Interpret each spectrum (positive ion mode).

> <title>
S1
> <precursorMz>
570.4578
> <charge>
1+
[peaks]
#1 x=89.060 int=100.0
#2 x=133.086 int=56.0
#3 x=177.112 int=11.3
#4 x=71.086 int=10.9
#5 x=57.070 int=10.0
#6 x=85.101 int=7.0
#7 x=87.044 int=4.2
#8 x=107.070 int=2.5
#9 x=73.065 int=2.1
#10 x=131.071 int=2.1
Ion C29H64NO9+, likely [M+NH4]+ of C29H60O9; structure open. Likely class: Organooxygen compounds. Observed at 20.9 min.
Annotated peaks: m/z 57.070 C4H9+; m/z 71.086 C5H11+; m/z 85.101 C6H13+; m/z 87.044 C4H7O2+; m/z 89.060 C4H9O2+; m/z 133.086 C6H13O3+; m/z 177.112 C8H17O4+
Candidates for C29H60O9 [M+NH4]+, with the chance of each: CCCCCCCCCCCC(C)OCCOCCOCCOCCOCCOCCOCCOCCO (0.26); CCCCCCCCCCCCCOCCOCCOCCOCCOCCOCCOCCOCCO (0.14); CCCCCCCCCCC(CC)OCCOCCOCCOCCOCCOCCOCCOCCO (in silico) (0.04); CCCCCCC(CCCCCC)OCCOCCOCCOCCOCCOCCOCCOCCO (in silico) (0.03); not listed (0.53)

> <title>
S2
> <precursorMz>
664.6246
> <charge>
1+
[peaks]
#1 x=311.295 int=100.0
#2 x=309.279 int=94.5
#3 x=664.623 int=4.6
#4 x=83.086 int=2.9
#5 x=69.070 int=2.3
Composition C42H82NO4+; not identified further. Observed at 21.1 min.
Annotated peaks: m/z 309.279 C20H37O2+; m/z 311.295 C20H39O2+; m/z 664.623 C42H82NO4+ precursor

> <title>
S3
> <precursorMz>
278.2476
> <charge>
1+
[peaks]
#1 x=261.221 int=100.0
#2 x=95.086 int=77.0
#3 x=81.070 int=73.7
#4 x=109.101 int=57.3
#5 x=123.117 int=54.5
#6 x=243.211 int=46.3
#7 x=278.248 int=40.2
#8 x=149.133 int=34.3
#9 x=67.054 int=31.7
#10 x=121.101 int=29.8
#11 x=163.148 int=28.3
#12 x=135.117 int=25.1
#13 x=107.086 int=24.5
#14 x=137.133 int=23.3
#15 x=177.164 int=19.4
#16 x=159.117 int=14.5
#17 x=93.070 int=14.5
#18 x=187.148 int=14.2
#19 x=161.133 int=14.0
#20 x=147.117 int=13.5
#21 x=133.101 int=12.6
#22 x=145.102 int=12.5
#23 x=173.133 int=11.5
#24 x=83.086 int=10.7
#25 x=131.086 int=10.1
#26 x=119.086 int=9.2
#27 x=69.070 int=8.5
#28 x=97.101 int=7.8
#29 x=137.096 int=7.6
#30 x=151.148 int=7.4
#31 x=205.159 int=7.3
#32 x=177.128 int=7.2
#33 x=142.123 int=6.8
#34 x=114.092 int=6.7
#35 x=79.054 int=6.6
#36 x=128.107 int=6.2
Composition C18H32NO+; not identified further. Observed at 20.4 min.
Annotated peaks: m/z 67.054 C5H7+; m/z 69.070 C5H9+; m/z 79.054 C6H7+ (C12H25NO lost); m/z 81.070 C6H9+ (C12H23NO lost); m/z 83.086 C6H11+ (C12H21NO lost); m/z 93.070 C7H9+ (C11H23NO lost); m/z 95.086 C7H11+ (C11H21NO lost); m/z 97.101 C7H13+ (C11H19NO lost); m/z 107.086 C8H11+ (C10H21NO lost); m/z 109.101 C8H13+ (C10H19NO lost); m/z 114.092 C6H12NO+ (C12H20 lost); m/z 119.086 C9H11+ (C9H21NO lost); m/z 121.101 C9H13+ (C9H19NO lost); m/z 123.117 C9H15+ (C9H17NO lost); m/z 128.107 C7H14NO+ (C11H18 lost); m/z 131.086 C10H11+ (C8H21NO lost); m/z 133.101 C10H13+ (C8H19NO lost); m/z 135.117 C10H15+ (C8H17NO lost); m/z 137.096 C9H13O+ (C9H19N lost); m/z 137.133 C10H17+ (C8H15NO lost); m/z 142.123 C8H16NO+ (C10H16 lost); m/z 145.102 C11H13+ (C7H19NO lost); m/z 147.117 C11H15+ (C7H17NO lost); m/z 149.133 C11H17+ (C7H15NO lost); m/z 151.148 C11H19+ (C7H13NO lost); m/z 161.133 C12H17+ (C6H15NO lost); m/z 163.148 C12H19+ (C6H13NO lost); m/z 177.128 C12H17O+ (C6H15N lost); m/z 177.164 C13H21+ (C5H11NO lost); m/z 205.159 C14H21O+ (C4H11N lost); m/z 243.211 C18H27+ (H2O + NH3 lost); m/z 261.221 C18H29O+ (NH3 lost); m/z 278.248 C18H32NO+ precursor

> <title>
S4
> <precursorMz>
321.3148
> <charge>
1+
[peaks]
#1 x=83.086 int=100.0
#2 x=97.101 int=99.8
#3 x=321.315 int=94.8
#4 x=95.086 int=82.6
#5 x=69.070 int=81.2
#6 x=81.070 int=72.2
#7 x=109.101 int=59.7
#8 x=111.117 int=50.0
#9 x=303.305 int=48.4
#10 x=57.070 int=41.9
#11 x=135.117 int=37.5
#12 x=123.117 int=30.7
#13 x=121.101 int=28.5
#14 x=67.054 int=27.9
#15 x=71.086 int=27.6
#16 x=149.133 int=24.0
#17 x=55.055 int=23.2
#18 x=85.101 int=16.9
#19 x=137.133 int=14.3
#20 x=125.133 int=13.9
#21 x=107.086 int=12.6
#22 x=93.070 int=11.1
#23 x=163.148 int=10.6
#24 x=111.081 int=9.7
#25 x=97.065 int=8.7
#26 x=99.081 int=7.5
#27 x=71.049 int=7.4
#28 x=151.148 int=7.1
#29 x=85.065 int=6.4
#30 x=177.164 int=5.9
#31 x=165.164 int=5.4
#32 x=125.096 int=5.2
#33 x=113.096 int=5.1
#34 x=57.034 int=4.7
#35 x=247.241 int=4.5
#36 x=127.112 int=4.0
Composition C22H41O+; not identified further. Likely class: Fatty Acyls. Possibly formed in the source. Observed at 23.5 min.
Annotated peaks: m/z 55.055 C4H7+; m/z 57.034 C3H5O+; m/z 57.070 C4H9+; m/z 67.054 C5H7+; m/z 69.070 C5H9+; m/z 71.049 C4H7O+; m/z 71.086 C5H11+; m/z 81.070 C6H9+; m/z 83.086 C6H11+; m/z 85.065 C5H9O+; m/z 85.101 C6H13+; m/z 93.070 C7H9+; m/z 95.086 C7H11+; m/z 97.065 C6H9O+; m/z 97.101 C7H13+; m/z 99.081 C6H11O+; m/z 107.086 C8H11+; m/z 109.101 C8H13+; m/z 111.081 C7H11O+; m/z 111.117 C8H15+; m/z 113.096 C7H13O+; m/z 121.101 C9H13+; m/z 123.117 C9H15+ (C13H26O lost); m/z 125.096 C8H13O+ (C14H28 lost); m/z 125.133 C9H17+ (C13H24O lost); m/z 127.112 C8H15O+ (C14H26 lost); m/z 135.117 C10H15+ (C12H26O lost); m/z 137.133 C10H17+ (C12H24O lost); m/z 149.133 C11H17+ (C11H24O lost); m/z 151.148 C11H19+ (C11H22O lost); m/z 163.148 C12H19+ (C10H22O lost); m/z 165.164 C12H21+ (C10H20O lost); m/z 177.164 C13H21+ (C9H20O lost); m/z 303.305 C22H39+ (H2O lost); m/z 321.315 C22H41O+ precursor

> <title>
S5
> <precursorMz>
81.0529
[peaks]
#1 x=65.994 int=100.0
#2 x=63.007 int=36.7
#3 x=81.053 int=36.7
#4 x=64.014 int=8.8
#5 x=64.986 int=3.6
Not annotated. Observed at 21.8 min.

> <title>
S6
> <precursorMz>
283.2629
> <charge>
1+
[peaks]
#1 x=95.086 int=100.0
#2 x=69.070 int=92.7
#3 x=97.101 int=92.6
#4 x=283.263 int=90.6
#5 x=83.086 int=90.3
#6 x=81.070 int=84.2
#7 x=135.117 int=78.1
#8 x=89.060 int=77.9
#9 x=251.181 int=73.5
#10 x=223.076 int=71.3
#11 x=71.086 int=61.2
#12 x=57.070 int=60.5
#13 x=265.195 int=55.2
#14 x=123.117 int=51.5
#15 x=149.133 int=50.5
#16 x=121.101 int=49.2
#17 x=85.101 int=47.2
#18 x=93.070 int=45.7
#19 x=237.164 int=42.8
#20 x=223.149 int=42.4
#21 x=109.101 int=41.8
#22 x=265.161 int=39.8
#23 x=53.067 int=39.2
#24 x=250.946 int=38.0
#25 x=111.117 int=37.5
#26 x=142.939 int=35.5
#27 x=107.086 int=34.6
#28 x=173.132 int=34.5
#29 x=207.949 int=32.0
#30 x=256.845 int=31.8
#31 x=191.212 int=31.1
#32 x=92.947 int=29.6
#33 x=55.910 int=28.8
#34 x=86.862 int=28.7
Lipid FA 18:1 (C18H34O2, [M+H]+); chains and positions are not fixed. Observed at 20.4 min.
Annotated peaks: m/z 57.070 C4H9+; m/z 69.070 C5H9+; m/z 71.086 C5H11+; m/z 81.070 C6H9+; m/z 83.086 C6H11+; m/z 85.101 C6H13+ (C12H22O2 lost); m/z 93.070 C7H9+ (C11H26O2 lost); m/z 95.086 C7H11+ (C11H24O2 lost); m/z 97.101 C7H13+ (C11H22O2 lost); m/z 107.086 C8H11+ (C10H24O2 lost); m/z 109.101 C8H13+ (C10H22O2 lost); m/z 111.117 C8H15+ (C10H20O2 lost); m/z 121.101 C9H13+ (C9H22O2 lost); m/z 123.117 C9H15+ (C9H20O2 lost); m/z 135.117 C10H15+ (C8H20O2 lost); m/z 149.133 C11H17+ (C7H18O2 lost); m/z 283.263 C18H35O2+ precursor

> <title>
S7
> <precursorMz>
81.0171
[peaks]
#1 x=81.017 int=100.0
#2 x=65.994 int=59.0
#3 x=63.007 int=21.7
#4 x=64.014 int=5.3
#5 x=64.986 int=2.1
No confident match or formula. Observed at 20.6 min.

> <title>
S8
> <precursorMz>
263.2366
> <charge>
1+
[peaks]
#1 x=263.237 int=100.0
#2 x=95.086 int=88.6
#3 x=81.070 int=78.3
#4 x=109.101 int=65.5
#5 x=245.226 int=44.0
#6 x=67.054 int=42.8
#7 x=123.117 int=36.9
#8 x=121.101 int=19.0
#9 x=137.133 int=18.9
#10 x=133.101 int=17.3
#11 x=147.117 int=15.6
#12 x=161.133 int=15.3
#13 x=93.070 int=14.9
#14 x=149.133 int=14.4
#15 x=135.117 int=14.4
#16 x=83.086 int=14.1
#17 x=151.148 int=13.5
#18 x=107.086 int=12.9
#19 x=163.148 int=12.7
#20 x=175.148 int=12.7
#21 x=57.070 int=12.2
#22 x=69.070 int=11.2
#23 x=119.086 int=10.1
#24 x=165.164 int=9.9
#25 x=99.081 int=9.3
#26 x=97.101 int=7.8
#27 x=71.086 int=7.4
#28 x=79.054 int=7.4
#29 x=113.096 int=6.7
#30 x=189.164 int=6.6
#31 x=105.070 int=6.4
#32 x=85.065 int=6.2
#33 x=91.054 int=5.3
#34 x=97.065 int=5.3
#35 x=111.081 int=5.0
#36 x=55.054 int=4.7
Composition C18H31O+; not identified further. Likely class: Fatty Acyls. Observed at 20.9 min.
Annotated peaks: m/z 55.054 C4H7+; m/z 57.070 C4H9+; m/z 67.054 C5H7+ (C13H24O lost); m/z 69.070 C5H9+ (C13H22O lost); m/z 71.086 C5H11+ (C13H20O lost); m/z 79.054 C6H7+ (C12H24O lost); m/z 81.070 C6H9+ (C12H22O lost); m/z 83.086 C6H11+ (C12H20O lost); m/z 85.065 C5H9O+ (C13H22 lost); m/z 91.054 C7H7+ (C11H24O lost); m/z 93.070 C7H9+ (C11H22O lost); m/z 95.086 C7H11+ (C11H20O lost); m/z 97.065 C6H9O+ (C12H22 lost); m/z 97.101 C7H13+ (C11H18O lost); m/z 99.081 C6H11O+ (C12H20 lost); m/z 105.070 C8H9+ (C10H22O lost); m/z 107.086 C8H11+ (C10H20O lost); m/z 109.101 C8H13+ (C10H18O lost); m/z 111.081 C7H11O+ (C11H20 lost); m/z 113.096 C7H13O+ (C11H18 lost); m/z 119.086 C9H11+ (C9H20O lost); m/z 121.101 C9H13+ (C9H18O lost); m/z 123.117 C9H15+ (C9H16O lost); m/z 133.101 C10H13+ (C8H18O lost); m/z 135.117 C10H15+ (C8H16O lost); m/z 137.133 C10H17+ (C8H14O lost); m/z 147.117 C11H15+ (C7H16O lost); m/z 149.133 C11H17+ (C7H14O lost); m/z 151.148 C11H19+ (C7H12O lost); m/z 161.133 C12H17+ (C6H14O lost); m/z 163.148 C12H19+ (C6H12O lost); m/z 165.164 C12H21+ (C6H10O lost); m/z 175.148 C13H19+ (C5H12O lost); m/z 189.164 C14H21+ (C4H10O lost); m/z 245.226 C18H29+ (H2O lost); m/z 263.237 C18H31O+ precursor

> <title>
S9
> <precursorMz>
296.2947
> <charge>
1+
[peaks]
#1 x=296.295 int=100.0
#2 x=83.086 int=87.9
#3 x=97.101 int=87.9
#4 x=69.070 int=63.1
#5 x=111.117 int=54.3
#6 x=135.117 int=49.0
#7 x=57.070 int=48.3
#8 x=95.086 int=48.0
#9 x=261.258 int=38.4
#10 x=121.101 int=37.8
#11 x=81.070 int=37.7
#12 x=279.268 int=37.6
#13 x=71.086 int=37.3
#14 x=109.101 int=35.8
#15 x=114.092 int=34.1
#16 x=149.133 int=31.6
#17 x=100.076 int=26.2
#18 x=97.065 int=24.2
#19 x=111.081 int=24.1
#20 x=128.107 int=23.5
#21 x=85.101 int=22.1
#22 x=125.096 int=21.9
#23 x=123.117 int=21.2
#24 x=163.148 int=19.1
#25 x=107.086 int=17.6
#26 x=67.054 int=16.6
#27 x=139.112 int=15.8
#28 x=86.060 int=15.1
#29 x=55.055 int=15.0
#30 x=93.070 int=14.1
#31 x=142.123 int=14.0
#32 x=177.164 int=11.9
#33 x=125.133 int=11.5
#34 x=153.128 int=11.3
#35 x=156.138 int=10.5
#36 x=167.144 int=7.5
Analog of FA 18:1 amide; mass difference +14.0157, +CH2. 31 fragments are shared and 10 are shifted. Ion C19H38NO+, neutral C19H37NO. Reads as one more CH2 (methylated form or homolog). Observed at 21.9 min.
Annotated peaks: m/z 55.055 C4H7+; m/z 57.070 C4H9+; m/z 67.054 C5H7+; m/z 69.070 C5H9+; m/z 71.086 C5H11+; m/z 81.070 C6H9+; m/z 83.086 C6H11+; m/z 85.101 C6H13+; m/z 86.060 C4H8NO+; m/z 93.070 C7H9+; m/z 95.086 C7H11+; m/z 97.065 C6H9O+ (C13H29N lost); m/z 97.101 C7H13+ (C12H25NO lost); m/z 100.076 C5H10NO+ (C14H28 lost); m/z 107.086 C8H11+ (C11H27NO lost); m/z 109.101 C8H13+ (C11H25NO lost); m/z 111.081 C7H11O+ (C12H27N lost); m/z 111.117 C8H15+ (C11H23NO lost); m/z 114.092 C6H12NO+ (C13H26 lost); m/z 121.101 C9H13+ (C10H25NO lost); m/z 123.117 C9H15+ (C10H23NO lost); m/z 125.096 C8H13O+ (C11H25N lost); m/z 125.133 C9H17+ (C10H21NO lost); m/z 128.107 C7H14NO+ (C12H24 lost); m/z 135.117 C10H15+ (C9H23NO lost); m/z 139.112 C9H15O+ (C10H23N lost); m/z 142.123 C8H16NO+ (C11H22 lost); m/z 149.133 C11H17+ (C8H21NO lost); m/z 153.128 C10H17O+ (C9H21N lost); m/z 156.138 C9H18NO+ (C10H20 lost); m/z 167.144 C11H19O+ (C8H19N lost); m/z 261.258 C19H33+ (H2O + NH3 lost); m/z 279.268 C19H35O+ (NH3 lost); m/z 296.295 C19H38NO+ precursor

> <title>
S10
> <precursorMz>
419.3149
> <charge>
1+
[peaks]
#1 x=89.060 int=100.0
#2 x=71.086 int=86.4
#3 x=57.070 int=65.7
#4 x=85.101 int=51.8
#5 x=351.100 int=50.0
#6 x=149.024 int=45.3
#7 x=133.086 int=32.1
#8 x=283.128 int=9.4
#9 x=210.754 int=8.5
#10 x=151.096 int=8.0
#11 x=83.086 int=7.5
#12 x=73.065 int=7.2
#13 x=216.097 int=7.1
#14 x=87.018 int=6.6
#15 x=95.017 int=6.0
Ion C26H43O4+, likely [M+H]+ of C26H42O4; structure open. Likely class: Benzene and substituted derivatives. Observed at 22.9 min.
Annotated peaks: m/z 57.070 C4H9+; m/z 71.086 C5H11+; m/z 73.065 C4H9O+; m/z 83.086 C6H11+; m/z 85.101 C6H13+; m/z 149.024 C8H5O3+; m/z 151.096 C6H15O4+
Candidates for C26H42O4 [M+H]+, with the chance of each: Maxacalcitol, C=C1C(=CC=C2CCCC3(C)C2CCC3C(C)OCCC(C)(C)O)CC(O)CC1O (0.30); Diisononyl phthalate, CC(C)CCCCCCOC(=O)c1ccccc1C(=O)OCCCCCCC(C)C (0.11); bis(2,3-dimethylheptan-2-yl) benzene-1,2-dicarboxylate, CCCCC(C)C(C)(C)OC(=O)c1ccccc1C(=O)OC(C)(C)C(C)CCCC (0.06); Bis(3,5,5-trimethylhexyl) phthalate, CC(CCOC(=O)c1ccccc1C(=O)OCCC(C)CC(C)(C)C)CC(C)(C)C (0.04); Dinonyl phthalate, CCCCCCCCCOC(=O)c1ccccc1C(=O)OCCCCCCCCC (0.03); not listed (0.46)

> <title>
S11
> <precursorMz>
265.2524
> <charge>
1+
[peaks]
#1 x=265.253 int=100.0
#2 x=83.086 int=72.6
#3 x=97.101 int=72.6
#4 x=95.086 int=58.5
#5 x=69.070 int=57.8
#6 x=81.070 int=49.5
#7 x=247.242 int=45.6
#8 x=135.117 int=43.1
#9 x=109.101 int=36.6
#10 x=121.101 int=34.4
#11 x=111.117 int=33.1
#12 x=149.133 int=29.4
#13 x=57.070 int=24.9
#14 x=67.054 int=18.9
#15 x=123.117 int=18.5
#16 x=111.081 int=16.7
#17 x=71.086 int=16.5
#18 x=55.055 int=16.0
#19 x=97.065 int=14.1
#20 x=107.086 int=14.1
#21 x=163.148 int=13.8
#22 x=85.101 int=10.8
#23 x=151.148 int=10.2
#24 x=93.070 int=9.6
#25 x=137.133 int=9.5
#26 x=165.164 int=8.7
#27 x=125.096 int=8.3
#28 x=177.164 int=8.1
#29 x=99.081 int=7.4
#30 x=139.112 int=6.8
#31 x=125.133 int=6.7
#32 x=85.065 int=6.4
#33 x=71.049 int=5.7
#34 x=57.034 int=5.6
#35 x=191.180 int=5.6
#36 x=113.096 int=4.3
Composition C18H33O+; not identified further. Likely class: Fatty Acyls. Observed at 21.5 min.
Annotated peaks: m/z 55.055 C4H7+; m/z 57.034 C3H5O+; m/z 57.070 C4H9+; m/z 67.054 C5H7+ (C13H26O lost); m/z 69.070 C5H9+ (C13H24O lost); m/z 71.049 C4H7O+ (C14H26 lost); m/z 71.086 C5H11+ (C13H22O lost); m/z 81.070 C6H9+ (C12H24O lost); m/z 83.086 C6H11+ (C12H22O lost); m/z 85.065 C5H9O+ (C13H24 lost); m/z 85.101 C6H13+ (C12H20O lost); m/z 93.070 C7H9+ (C11H24O lost); m/z 95.086 C7H11+ (C11H22O lost); m/z 97.065 C6H9O+ (C12H24 lost); m/z 97.101 C7H13+ (C11H20O lost); m/z 99.081 C6H11O+ (C12H22 lost); m/z 107.086 C8H11+ (C10H22O lost); m/z 109.101 C8H13+ (C10H20O lost); m/z 111.081 C7H11O+ (C11H22 lost); m/z 111.117 C8H15+ (C10H18O lost); m/z 113.096 C7H13O+ (C11H20 lost); m/z 121.101 C9H13+ (C9H20O lost); m/z 123.117 C9H15+ (C9H18O lost); m/z 125.096 C8H13O+ (C10H20 lost); m/z 125.133 C9H17+ (C9H16O lost); m/z 135.117 C10H15+ (C8H18O lost); m/z 137.133 C10H17+ (C8H16O lost); m/z 139.112 C9H15O+ (C9H18 lost); m/z 149.133 C11H17+ (C7H16O lost); m/z 151.148 C11H19+ (C7H14O lost); m/z 163.148 C12H19+ (C6H14O lost); m/z 165.164 C12H21+ (C6H12O lost); m/z 177.164 C13H21+ (C5H12O lost); m/z 191.180 C14H23+ (C4H10O lost); m/z 247.242 C18H31+ (H2O lost); m/z 265.253 C18H33O+ precursor

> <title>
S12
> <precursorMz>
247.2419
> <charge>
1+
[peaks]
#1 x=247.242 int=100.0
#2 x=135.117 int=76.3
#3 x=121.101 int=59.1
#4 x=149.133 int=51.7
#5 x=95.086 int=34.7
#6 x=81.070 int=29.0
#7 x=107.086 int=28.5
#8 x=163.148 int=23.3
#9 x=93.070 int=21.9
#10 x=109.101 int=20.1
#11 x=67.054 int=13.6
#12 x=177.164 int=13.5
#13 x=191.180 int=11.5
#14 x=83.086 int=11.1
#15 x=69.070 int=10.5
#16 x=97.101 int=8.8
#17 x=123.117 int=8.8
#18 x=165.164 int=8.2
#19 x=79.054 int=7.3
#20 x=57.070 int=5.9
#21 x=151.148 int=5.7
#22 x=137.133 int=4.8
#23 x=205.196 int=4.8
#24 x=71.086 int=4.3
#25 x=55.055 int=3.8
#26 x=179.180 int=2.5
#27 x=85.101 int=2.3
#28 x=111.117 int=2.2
Composition C18H31+; not identified further. Possibly an in-source product of S11. Observed at 21.5 min.
Annotated peaks: m/z 55.055 C4H7+ (C14H24 lost); m/z 57.070 C4H9+ (C14H22 lost); m/z 67.054 C5H7+ (C13H24 lost); m/z 69.070 C5H9+ (C13H22 lost); m/z 71.086 C5H11+ (C13H20 lost); m/z 79.054 C6H7+ (C12H24 lost); m/z 81.070 C6H9+ (C12H22 lost); m/z 83.086 C6H11+ (C12H20 lost); m/z 93.070 C7H9+ (C11H22 lost); m/z 95.086 C7H11+ (C11H20 lost); m/z 97.101 C7H13+ (C11H18 lost); m/z 107.086 C8H11+ (C10H20 lost); m/z 109.101 C8H13+ (C10H18 lost); m/z 121.101 C9H13+ (C9H18 lost); m/z 123.117 C9H15+ (C9H16 lost); m/z 135.117 C10H15+ (C8H16 lost); m/z 137.133 C10H17+ (C8H14 lost); m/z 149.133 C11H17+ (C7H14 lost); m/z 151.148 C11H19+ (C7H12 lost); m/z 163.148 C12H19+ (C6H12 lost); m/z 165.164 C12H21+ (C6H10 lost); m/z 177.164 C13H21+ (C5H10 lost); m/z 191.180 C14H23+ (C4H8 lost); m/z 205.196 C15H25+ (C3H6 lost); m/z 247.242 C18H31+ precursor

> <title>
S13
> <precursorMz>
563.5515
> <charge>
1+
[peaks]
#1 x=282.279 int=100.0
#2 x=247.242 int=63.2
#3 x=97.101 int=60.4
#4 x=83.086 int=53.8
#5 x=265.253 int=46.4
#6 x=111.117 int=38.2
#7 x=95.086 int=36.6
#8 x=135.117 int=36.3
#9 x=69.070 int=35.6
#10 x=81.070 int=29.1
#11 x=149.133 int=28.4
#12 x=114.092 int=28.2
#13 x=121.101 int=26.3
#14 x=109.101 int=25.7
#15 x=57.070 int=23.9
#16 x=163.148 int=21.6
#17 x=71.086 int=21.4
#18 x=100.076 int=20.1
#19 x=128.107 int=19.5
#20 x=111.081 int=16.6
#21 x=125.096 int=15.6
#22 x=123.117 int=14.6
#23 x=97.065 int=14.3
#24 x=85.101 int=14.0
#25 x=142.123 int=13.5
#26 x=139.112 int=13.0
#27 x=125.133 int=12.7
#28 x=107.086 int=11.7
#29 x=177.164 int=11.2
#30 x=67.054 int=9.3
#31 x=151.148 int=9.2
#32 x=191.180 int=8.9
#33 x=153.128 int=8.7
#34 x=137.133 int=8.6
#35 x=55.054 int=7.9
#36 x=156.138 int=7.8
Composition C36H71N2O2+; not identified further. Likely class: Fatty Acyls. Observed at 21.5 min.
Annotated peaks: m/z 55.054 C4H7+; m/z 57.070 C4H9+; m/z 67.054 C5H7+; m/z 69.070 C5H9+; m/z 71.086 C5H11+; m/z 81.070 C6H9+; m/z 83.086 C6H11+; m/z 85.101 C6H13+; m/z 95.086 C7H11+; m/z 97.065 C6H9O+; m/z 97.101 C7H13+; m/z 100.076 C5H10NO+; m/z 107.086 C8H11+; m/z 109.101 C8H13+; m/z 111.081 C7H11O+; m/z 111.117 C8H15+; m/z 114.092 C6H12NO+; m/z 121.101 C9H13+; m/z 123.117 C9H15+; m/z 125.096 C8H13O+; m/z 125.133 C9H17+; m/z 128.107 C7H14NO+; m/z 135.117 C10H15+; m/z 137.133 C10H17+; m/z 139.112 C9H15O+; m/z 142.123 C8H16NO+; m/z 149.133 C11H17+; m/z 151.148 C11H19+; m/z 153.128 C10H17O+; m/z 156.138 C9H18NO+; m/z 163.148 C12H19+; m/z 177.164 C13H21+; m/z 191.180 C14H23+; m/z 247.242 C18H31+; m/z 265.253 C18H33O+; m/z 282.279 C18H36NO+

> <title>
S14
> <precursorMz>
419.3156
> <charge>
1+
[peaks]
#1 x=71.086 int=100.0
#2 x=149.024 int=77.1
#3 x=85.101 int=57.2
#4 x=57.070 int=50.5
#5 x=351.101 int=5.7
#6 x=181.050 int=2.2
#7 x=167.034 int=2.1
Precursor ion composition C26H43O4+; no structure assigned. Observed at 23.2 min.
Annotated peaks: m/z 57.070 C4H9+; m/z 71.086 C5H11+; m/z 85.101 C6H13+; m/z 149.024 C8H5O3+

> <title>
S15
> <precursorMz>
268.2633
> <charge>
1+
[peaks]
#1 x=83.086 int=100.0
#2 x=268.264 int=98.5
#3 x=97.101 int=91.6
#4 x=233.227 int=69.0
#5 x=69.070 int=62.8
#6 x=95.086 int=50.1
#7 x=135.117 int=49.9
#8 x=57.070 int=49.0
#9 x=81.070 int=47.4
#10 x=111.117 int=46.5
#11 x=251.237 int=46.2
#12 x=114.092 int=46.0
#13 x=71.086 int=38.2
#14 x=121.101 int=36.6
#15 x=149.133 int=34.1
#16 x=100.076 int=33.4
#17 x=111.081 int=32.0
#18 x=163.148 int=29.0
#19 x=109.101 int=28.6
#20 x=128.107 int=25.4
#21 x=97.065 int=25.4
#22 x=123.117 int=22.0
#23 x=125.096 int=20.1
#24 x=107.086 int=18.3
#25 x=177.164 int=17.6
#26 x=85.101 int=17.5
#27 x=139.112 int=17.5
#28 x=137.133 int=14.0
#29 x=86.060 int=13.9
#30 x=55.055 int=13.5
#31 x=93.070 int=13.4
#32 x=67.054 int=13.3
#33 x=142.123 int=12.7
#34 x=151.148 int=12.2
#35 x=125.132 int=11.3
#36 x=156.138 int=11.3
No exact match. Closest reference: FA 18:1 amide ([M+H]+ 282.2791), shifted by -14.0157 (-CH2). 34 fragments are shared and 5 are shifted. That gives C17H33NO ([M+H]+). Likely change: one CH2 fewer (demethylated form or lower homolog). Observed at 21.0 min.
Annotated peaks: m/z 55.055 C4H7+; m/z 57.070 C4H9+; m/z 67.054 C5H7+; m/z 69.070 C5H9+ (C12H25NO lost); m/z 71.086 C5H11+ (C12H23NO lost); m/z 81.070 C6H9+ (C11H25NO lost); m/z 83.086 C6H11+ (C11H23NO lost); m/z 85.101 C6H13+ (C11H21NO lost); m/z 86.060 C4H8NO+ (C13H26 lost); m/z 93.070 C7H9+ (C10H25NO lost); m/z 95.086 C7H11+ (C10H23NO lost); m/z 97.065 C6H9O+ (C11H25N lost); m/z 97.101 C7H13+ (C10H21NO lost); m/z 100.076 C5H10NO+ (C12H24 lost); m/z 107.086 C8H11+ (C9H23NO lost); m/z 109.101 C8H13+ (C9H21NO lost); m/z 111.081 C7H11O+ (C10H23N lost); m/z 111.117 C8H15+ (C9H19NO lost); m/z 114.092 C6H12NO+ (C11H22 lost); m/z 121.101 C9H13+ (C8H21NO lost); m/z 123.117 C9H15+ (C8H19NO lost); m/z 125.096 C8H13O+ (C9H21N lost); m/z 125.132 C9H17+ (C8H17NO lost); m/z 128.107 C7H14NO+ (C10H20 lost); m/z 135.117 C10H15+ (C7H19NO lost); m/z 137.133 C10H17+ (C7H17NO lost); m/z 139.112 C9H15O+ (C8H19N lost); m/z 142.123 C8H16NO+ (C9H18 lost); m/z 151.148 C11H19+ (C6H15NO lost); m/z 156.138 C9H18NO+ (C8H16 lost); m/z 233.227 C17H29+ (H2O + NH3 lost); m/z 251.237 C17H31O+ (NH3 lost); m/z 268.264 C17H34NO+ precursor

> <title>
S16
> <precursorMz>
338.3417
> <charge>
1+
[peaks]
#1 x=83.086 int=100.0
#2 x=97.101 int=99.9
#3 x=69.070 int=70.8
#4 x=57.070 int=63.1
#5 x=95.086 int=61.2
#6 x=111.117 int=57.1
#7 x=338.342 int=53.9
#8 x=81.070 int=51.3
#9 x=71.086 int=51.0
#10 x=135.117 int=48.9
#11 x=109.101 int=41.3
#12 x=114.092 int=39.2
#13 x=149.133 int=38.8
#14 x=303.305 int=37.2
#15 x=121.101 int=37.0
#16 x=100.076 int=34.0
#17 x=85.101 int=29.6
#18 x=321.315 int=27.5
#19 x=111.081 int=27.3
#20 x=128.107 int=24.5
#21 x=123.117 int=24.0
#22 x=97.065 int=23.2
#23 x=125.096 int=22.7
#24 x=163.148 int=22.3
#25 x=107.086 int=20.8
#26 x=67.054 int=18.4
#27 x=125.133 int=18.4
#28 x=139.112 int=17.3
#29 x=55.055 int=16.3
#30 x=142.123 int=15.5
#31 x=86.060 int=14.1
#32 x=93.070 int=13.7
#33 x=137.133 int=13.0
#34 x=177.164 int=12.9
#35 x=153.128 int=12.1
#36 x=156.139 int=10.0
Composition C22H44NO+; not identified further. Likely class: Fatty Acyls. Possibly formed in the source. Observed at 23.6 min.
Annotated peaks: m/z 55.055 C4H7+; m/z 57.070 C4H9+; m/z 67.054 C5H7+; m/z 69.070 C5H9+; m/z 71.086 C5H11+; m/z 81.070 C6H9+; m/z 83.086 C6H11+; m/z 85.101 C6H13+; m/z 86.060 C4H8NO+; m/z 93.070 C7H9+; m/z 95.086 C7H11+; m/z 97.065 C6H9O+; m/z 97.101 C7H13+; m/z 100.076 C5H10NO+; m/z 107.086 C8H11+; m/z 109.101 C8H13+; m/z 111.081 C7H11O+; m/z 111.117 C8H15+; m/z 114.092 C6H12NO+; m/z 121.101 C9H13+; m/z 123.117 C9H15+; m/z 125.096 C8H13O+; m/z 125.133 C9H17+; m/z 128.107 C7H14NO+; m/z 135.117 C10H15+; m/z 137.133 C10H17+; m/z 139.112 C9H15O+ (C13H29N lost); m/z 142.123 C8H16NO+ (C14H28 lost); m/z 149.133 C11H17+ (C11H27NO lost); m/z 153.128 C10H17O+ (C12H27N lost); m/z 156.139 C9H18NO+ (C13H26 lost); m/z 163.148 C12H19+ (C10H25NO lost); m/z 177.164 C13H21+ (C9H23NO lost); m/z 303.305 C22H39+ (H2O + NH3 lost); m/z 321.315 C22H41O+ (NH3 lost); m/z 338.342 C22H44NO+ precursor

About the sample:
MS platform: Q Exactive HF
Preparation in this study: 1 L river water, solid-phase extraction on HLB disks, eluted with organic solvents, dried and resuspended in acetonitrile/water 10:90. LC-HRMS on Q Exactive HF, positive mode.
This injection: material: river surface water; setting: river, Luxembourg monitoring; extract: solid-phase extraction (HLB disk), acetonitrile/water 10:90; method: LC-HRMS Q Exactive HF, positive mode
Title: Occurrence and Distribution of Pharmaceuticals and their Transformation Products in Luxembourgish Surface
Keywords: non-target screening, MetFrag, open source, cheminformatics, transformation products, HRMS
